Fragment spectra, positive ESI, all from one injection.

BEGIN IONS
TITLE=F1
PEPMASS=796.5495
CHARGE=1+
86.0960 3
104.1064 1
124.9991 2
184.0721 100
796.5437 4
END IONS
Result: Likely formula C44H78NO9P ([M+H]+, ion C44H79NO9P+). Likely class: Glycerophospholipids. (p = 0.96). tR 7.9 min. Collision energy 27.
Fragment ions: 184.0721 = C5H15NO4P+; 796.5437 = C44H79NO9P+ precursor

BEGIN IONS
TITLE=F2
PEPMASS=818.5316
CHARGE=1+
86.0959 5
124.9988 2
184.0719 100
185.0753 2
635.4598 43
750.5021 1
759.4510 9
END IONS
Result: The ion is C44H78NNaO9P+. Likely class: Glycerophospholipids. This ion alone may not settle the call. (p = 0.94). tR 8.0 min. Collision energy 27.
Fragment ions: 86.0959 = C5H12N+; 759.4510 = C41H69NaO9P+ (C3H9N lost)

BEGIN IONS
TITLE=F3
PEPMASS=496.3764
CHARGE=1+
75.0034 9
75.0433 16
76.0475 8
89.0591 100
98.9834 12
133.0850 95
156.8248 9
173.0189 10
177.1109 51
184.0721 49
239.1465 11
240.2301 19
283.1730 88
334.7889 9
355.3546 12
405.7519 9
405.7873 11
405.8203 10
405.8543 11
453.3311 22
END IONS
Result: The ion is C25H55NO6P+. Likely class: Glycerophospholipids. (p = 0.99). tR 8.0 min. Collision energy 27.
Fragment ions: 75.0433 = C3H7O2+; 98.9834 = H4O4P+; 184.0721 = C5H15NO4P+; 240.2301 = C15H30NO+; 355.3546 = C23H47O2+; 453.3311 = C23H50O6P+ (C2H5N lost)

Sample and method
Organism: Helicoverpa armigera
Mass spectrometer: Thermo Fusion Tribrid Orbitrap
This injection: material: whole larvae; time: late response (48 h); method: positive mode; treatment: artificial diet with rCanPI-7 protease inhibitor; medium: artificial diet; sample source: Late
Dataset: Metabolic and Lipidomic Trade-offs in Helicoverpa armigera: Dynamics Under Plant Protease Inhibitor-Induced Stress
